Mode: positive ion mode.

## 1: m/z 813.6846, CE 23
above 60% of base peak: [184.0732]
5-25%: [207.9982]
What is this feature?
SM 42:2;O2, C47H93N2O6P, [M+H]+; sphingomyelin by its class-specific fragments. RT = 530 s.
Annotated peaks: 184.0732 C5H15NO4P+

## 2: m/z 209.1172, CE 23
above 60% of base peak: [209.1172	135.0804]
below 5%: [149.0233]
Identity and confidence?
Ion formula C12H17O3+; adduct and structure open. RT = 528 s.
Annotated peaks: 135.0804 C9H11O+ loss of C3H6O2; 209.1172 C12H17O3+ (precursor)

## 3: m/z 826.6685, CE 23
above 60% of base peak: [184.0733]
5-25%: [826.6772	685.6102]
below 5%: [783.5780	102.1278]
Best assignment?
Lipid: PC O-40:3 (C48H92NO7P, [M+H]+). RT = 530 s.
Annotated peaks: 184.0733 C5H15NO4P+; 826.6772 C48H93NO7P+ (precursor)

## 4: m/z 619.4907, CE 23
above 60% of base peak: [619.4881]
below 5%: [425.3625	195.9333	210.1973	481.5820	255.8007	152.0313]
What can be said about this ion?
Best ion formula, uncertain: C36H68NaO6+. RT = 529 s.
Annotated peaks: 425.3625 C26H49O4+ loss of C10H19NaO2; 619.4881 C36H68NaO6+ (precursor)

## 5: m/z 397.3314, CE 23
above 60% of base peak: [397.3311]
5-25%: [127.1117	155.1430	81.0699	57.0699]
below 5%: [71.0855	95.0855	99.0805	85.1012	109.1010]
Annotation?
Ion formula C24H45O4+; adduct and structure open. May be an in-source fragment. RT = 530 s.
Annotated peaks: 57.0699 C4H9+; 71.0855 C5H11+; 81.0699 C6H9+; 85.1012 C6H13+; 95.0855 C7H11+; 99.0805 C6H11O+; 109.1010 C8H13+; 127.1117 C8H15O+; 155.1430 C10H19O+; 397.3311 C24H45O4+ (precursor)

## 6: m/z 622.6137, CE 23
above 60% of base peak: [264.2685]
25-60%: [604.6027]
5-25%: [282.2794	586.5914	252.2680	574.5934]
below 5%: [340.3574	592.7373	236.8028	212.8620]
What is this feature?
Level 3: Cer 18:1;O2/22:0 | C40H79NO3 | [M+H]+. Double-bond positions are not determined. RT = 531 s.
Annotated peaks: 252.2680 C17H34N+; 264.2685 C18H34N+; 282.2794 C18H36NO+; 340.3574 C22H46NO+; 574.5934 C39H76NO+ loss of CH4O2; 586.5914 C40H76NO+ loss of 2 H2O; 604.6027 C40H78NO2+ loss of H2O

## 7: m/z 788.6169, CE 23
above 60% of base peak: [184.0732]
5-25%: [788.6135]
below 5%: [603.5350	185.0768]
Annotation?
[M+H]+ of PC 36:1, C44H86NO8P. RT = 531 s.
Annotated peaks: 184.0732 C5H15NO4P+; 603.5350 C39H71O4+ loss of C5H16NO4P; 788.6135 C44H87NO8P+ (precursor)

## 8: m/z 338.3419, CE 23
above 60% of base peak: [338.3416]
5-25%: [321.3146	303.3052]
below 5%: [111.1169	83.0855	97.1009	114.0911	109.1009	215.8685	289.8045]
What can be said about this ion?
Ion formula C22H44NO+; adduct and structure open. RT = 528 s.
Annotated peaks: 83.0855 C6H11+; 97.1009 C7H13+; 109.1009 C8H13+; 111.1169 C8H15+; 114.0911 C6H12NO+; 303.3052 C22H39+ loss of H2O + NH3; 321.3146 C22H41O+ loss of NH3; 338.3416 C22H44NO+ (precursor)

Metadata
Organism: Homo sapiens
MS platform: Thermo Orbitrap Exploris 240
Material: cultured fibroblast cells
Time: 48 hours post infection
Strain: HFF-hTERT fibroblasts
Treatment: mock infection
Sample metadata: infection status: Uninfected; chromatography: Reversed phase; Phenomenex Kinetex C18 (100 x 2.1mm,2.6um)
Study: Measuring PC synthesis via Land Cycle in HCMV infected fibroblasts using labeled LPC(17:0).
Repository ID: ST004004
